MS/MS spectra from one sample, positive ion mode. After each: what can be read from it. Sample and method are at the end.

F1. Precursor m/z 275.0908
86.0972 3
120.0810 7
177.0910 8 C11H13O2+ (C4H2O3 lost)
187.0758 10 C12H11O2+ (C3H4O3 lost)
205.0856 12 C12H13O3+ (C3H2O2 lost)
215.0707 10 C13H11O3+ (C2H4O2 lost)
233.0810 100 C13H13O4+ (C2H2O lost)
233.1047 5
257.0804 7
275.0909 33 C15H15O5+ (precursor)
Call: Composition C15H15O5+; not identified further. Confidence 1.00. Eluted at 2.5 min.

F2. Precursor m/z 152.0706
81.0341 23 C5H5O+ (C3H5NO lost)
95.0496 26 C6H7O+ (C2H3NO lost)
107.0495 96 C7H7O+ (CH3NO lost)
107.0862 23
109.1015 23
110.0604 79 C6H8NO+ (C2H2O lost)
124.0757 22 C7H10NO+ (CO lost)
134.0599 23 C8H8NO+ (H2O lost)
135.0807 26
152.0706 100 C8H10NO2+ (precursor)
Call: Composition C8H10NO2+; not identified further. Confidence 1.00. Eluted at 2.5 min.

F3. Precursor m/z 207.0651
105.0703 24 C8H9+
121.0653 13 C8H9O+ (C3H2O3 lost)
133.0650 34 C9H9O+ (C2H2O3 lost)
147.0438 19 C9H7O2+ (C2H4O2 lost)
149.0600 14 C9H9O2+ (C2H2O2 lost)
161.0598 34 C10H9O2+ (CH2O2 lost)
179.0704 18 C10H11O3+ (CO lost)
179.1177 20
189.0546 33 C11H9O3+ (H2O lost)
207.0653 100 C11H11O4+ (precursor)
Call: Composition C11H11O4+; not identified further. Confidence 0.98. Eluted at 2.6 min.

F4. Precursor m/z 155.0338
71.0499 86 C4H7O+ (C3O3 lost)
81.0341 100 C5H5O+ (C2H2O3 lost)
83.0134 9 C4H3O2+ (C3H4O2 lost)
99.0445 53 C5H7O2+ (C2O2 lost)
109.0288 48 C6H5O2+ (CH2O2 lost)
113.9640 10
127.0392 24 C6H7O3+ (CO lost)
131.9743 7
137.0235 14 C7H5O3+ (H2O lost)
155.0340 25 C7H7O4+ (precursor)
Call: Putatively patulin (C7H6O4, [M+H]+): O=C1C=C2C(=CCOC2O)O1. Class: Organoheterocyclic compounds > Pyrans. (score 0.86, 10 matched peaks). Eluted at 2.6 min.

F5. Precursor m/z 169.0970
70.0659 73 C4H8N+ (C4H5NO2 lost)
72.0451 7 C3H6NO+ (C5H7NO lost)
81.0706 14 C6H9+ (C2H4N2O2 lost)
98.0605 22 C5H8NO+ (C3H5NO lost)
109.1016 8
111.0444 44 C6H7O2+ (C2H6N2 lost)
125.0598 12 C7H9O2+ (CH4N2 lost)
141.1024 9 C7H13N2O+ (CO lost)
151.0392 9
169.0972 100 C8H13N2O2+ (precursor)
Call: Composition C8H13N2O2+; not identified further. Confidence 0.99. Eluted at 2.6 min.

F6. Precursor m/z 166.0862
96.0448 7 C5H6NO+ (C4H6O lost)
103.0546 7 C8H7+ (CH5NO2 lost)
108.0448 20 C6H6NO+ (C3H6O lost)
120.0811 100 C8H10N+ (CH2O2 lost)
121.0650 12 C8H9O+ (CH3NO lost)
124.0759 5 C7H10NO+ (C2H2O lost)
138.0550 9 C7H8NO2+ (C2H4 lost)
142.9671 18
148.0756 5 C9H10NO+ (H2O lost)
166.0863 33 C9H12NO2+ (precursor)
Call: Composition C9H12NO2+; not identified further. Confidence 1.00. Eluted at 2.6 min.

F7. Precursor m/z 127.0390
81.0341 46 C5H5O+ (CH2O2 lost)
85.0514 10
99.0445 4
109.0287 100 C6H5O2+ (H2O lost)
127.0391 45 C6H7O3+ (precursor)
Call: Composition C6H7O3+; not identified further. Confidence 1.00. Eluted at 2.6 min.

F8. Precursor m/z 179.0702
91.0547 19 C7H7+ (C3H4O3 lost)
105.0702 17 C8H9+ (C2H2O3 lost)
107.0494 22 C7H7O+ (C3H4O2 lost)
119.0494 30 C8H7O+ (C2H4O2 lost)
133.0649 42 C9H9O+ (CH2O2 lost)
137.0598 100 C8H9O2+ (C2H2O lost)
147.0440 20 C9H7O2+ (CH4O lost)
151.0755 10 C9H11O2+ (CO lost)
161.0596 81 C10H9O2+ (H2O lost)
179.0698 29 C10H11O3+ (precursor)
Call: Likely formula C10H10O3 ([M+H]+, ion C10H11O3+). Confidence 0.84. Eluted at 2.7 min.

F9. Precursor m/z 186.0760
70.0657 14 C4H8N+
84.0450 54 C4H6NO+
85.0290 66 C4H5O2+
98.0603 16 C5H8NO+ (C3H4O3 lost)
114.0553 100 C5H8NO2+ (C3H4O2 lost)
126.0552 81 C6H8NO2+ (C2H4O2 lost)
138.0550 19 C7H8NO2+ (CH4O2 lost)
140.1434 27
144.0659 22 C6H10NO3+ (C2H2O lost)
186.0759 42 C8H12NO4+ (precursor)
Call: Composition C8H12NO4+; not identified further. Confidence 1.00. Eluted at 2.7 min.

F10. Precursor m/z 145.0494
71.0498 27 C4H7O+ (C2H2O3 lost)
81.0341 10 C5H5O+ (CH2O2 + H2O lost)
83.0133 4
84.0450 8
85.0290 9 C4H5O2+ (C2H4O2 lost)
85.0482 16
99.0445 100 C5H7O2+ (CH2O2 lost)
122.0195 16
127.0391 23 C6H7O3+ (H2O lost)
145.0496 23 C6H9O4+ (precursor)
Call: Composition C6H9O4+; not identified further. Confidence 1.00. Eluted at 2.7 min.

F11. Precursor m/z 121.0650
77.0392 2
79.0548 1
84.9603 2
91.0547 31 C7H7+ (CH2O lost)
93.0704 44 C7H9+ (CO lost)
95.0496 20 C6H7O+ (C2H2 lost)
103.0546 49 C8H7+ (H2O lost)
105.0451 2
121.0650 100 C8H9O+ (precursor)
Call: Composition C8H9O+; not identified further. Confidence 1.00. Eluted at 2.7 min.

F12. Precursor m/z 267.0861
98.9847 54
175.0755 39 C11H11O2+ (C2H4O4 lost)
177.0547 95 C10H9O3+ (C3H6O3 lost)
203.0701 68 C12H11O3+ (CH2O2 + H2O lost)
207.0650 51 C11H11O4+ (C2H4O2 lost)
219.0651 100 C12H11O4+ (CH4O2 lost)
231.0651 77 C13H11O4+ (2 H2O lost)
249.0757 91 C13H13O5+ (H2O lost)
250.0853 32
267.0861 40 C13H15O6+ (precursor)
Call: Composition C13H15O6+; not identified further. Confidence 1.00. Eluted at 2.8 min.

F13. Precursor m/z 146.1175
72.0451 13 C3H6NO+ (C4H10O lost)
84.0450 20 C4H6NO+ (C3H10O lost)
86.0970 100 C5H12N+ (C2H4O2 lost)
100.0479 47
100.0762 13 C5H10NO+ (C2H6O lost)
104.1075 37 C5H14NO+ (C2H2O lost)
118.0654 54
118.9677 20
128.1072 28 C7H14NO+ (H2O lost)
146.1176 19 C7H16NO2+ (precursor)
Call: Composition C7H16NO2+; not identified further. Confidence 1.00. Eluted at 2.8 min.

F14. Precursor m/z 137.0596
79.0548 9 C6H7+ (C2H2O2 lost)
81.0341 40 C5H5O+ (C3H4O lost)
81.0705 21 C6H9+ (C2O2 lost)
91.0547 74 C7H7+ (CH2O2 lost)
93.0704 11 C7H9+ (CO2 lost)
109.0288 20 C6H5O2+ (C2H4 lost)
109.0651 17 C7H9O+ (CO lost)
119.0494 28 C8H7O+ (H2O lost)
127.0391 42
137.0596 100 C8H9O2+ (precursor)
Call: Composition C8H9O2+; not identified further. Confidence 1.00. Eluted at 2.9 min.

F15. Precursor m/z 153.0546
79.0548 12 C6H7+ (C2H2O3 lost)
93.0704 6
95.0497 6 C6H7O+ (C2H2O2 lost)
107.0496 37 C7H7O+ (CH2O2 lost)
107.0859 8
111.0446 9 C6H7O2+ (C2H2O lost)
125.0237 9 C6H5O3+ (C2H4 lost)
125.0600 9 C7H9O2+ (CO lost)
135.0442 100 C8H7O2+ (H2O lost)
153.0541 14 C8H9O3+ (precursor)
Call: Composition C8H9O3+; not identified further. Confidence 1.00. Eluted at 2.9 min.

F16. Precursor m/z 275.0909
86.0970 9
120.0813 9
151.0391 7 C8H7O3+
177.0912 12 C11H13O2+ (C4H2O3 lost)
187.0756 10 C12H11O2+ (C3H4O3 lost)
205.0858 18 C12H13O3+ (C3H2O2 lost)
215.0709 15 C13H11O3+ (C2H4O2 lost)
233.0809 100 C13H13O4+ (C2H2O lost)
257.0814 15 C15H13O4+ (H2O lost)
275.0923 34 C15H15O5+ (precursor)
Call: Composition C15H15O5+; not identified further. Confidence 1.00. Eluted at 2.9 min.

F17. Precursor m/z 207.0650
91.0548 22 C7H7+
105.0703 35 C8H9+
107.0497 16 C7H7O+
133.0651 26 C9H9O+ (C2H2O3 lost)
147.0441 15 C9H7O2+ (C2H4O2 lost)
149.0598 21 C9H9O2+ (C2H2O2 lost)
161.0597 40 C10H9O2+ (CH2O2 lost)
179.0699 18 C10H11O3+ (CO lost)
189.0546 36 C11H9O3+ (H2O lost)
207.0652 100 C11H11O4+ (precursor)
Call: Composition C11H11O4+; not identified further. Confidence 0.98. Eluted at 3.0 min.

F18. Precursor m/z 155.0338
71.0498 77 C4H7O+ (C3O3 lost)
81.0341 100 C5H5O+ (C2H2O3 lost)
83.0133 9 C4H3O2+ (C3H4O2 lost)
99.0445 54 C5H7O2+ (C2O2 lost)
109.0288 52 C6H5O2+ (CH2O2 lost)
113.9639 10
127.0391 25 C6H7O3+ (CO lost)
131.9744 9
137.0234 13 C7H5O3+ (H2O lost)
155.0340 26 C7H7O4+ (precursor)
Call: [M+H]+ of patulin (C7H6O4); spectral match. O=C1C=C2C(=CCOC2O)O1. Compound class: Organoheterocyclic compounds / Pyrans. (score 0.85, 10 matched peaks). Eluted at 3.0 min.

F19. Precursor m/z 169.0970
70.0658 68 C4H8N+ (C4H5NO2 lost)
72.0451 7 C3H6NO+ (C5H7NO lost)
81.0704 13 C6H9+ (C2H4N2O2 lost)
98.0606 22 C5H8NO+ (C3H5NO lost)
109.1017 9
111.0445 37 C6H7O2+ (C2H6N2 lost)
123.1171 7
125.0600 13 C7H9O2+ (CH4N2 lost)
141.1026 8 C7H13N2O+ (CO lost)
169.0973 100 C8H13N2O2+ (precursor)
Call: Composition C8H13N2O2+; not identified further. Confidence 0.99. Eluted at 3.0 min.

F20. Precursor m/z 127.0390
71.0498 3
81.0341 46 C5H5O+ (CH2O2 lost)
85.0514 11
99.0445 4
109.0287 100 C6H5O2+ (H2O lost)
127.0392 46 C6H7O3+ (precursor)
Call: Composition C6H7O3+; not identified further. Confidence 1.00. Eluted at 3.0 min.

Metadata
Instrument: Q Exactive
Run details: run type: blank
Dataset: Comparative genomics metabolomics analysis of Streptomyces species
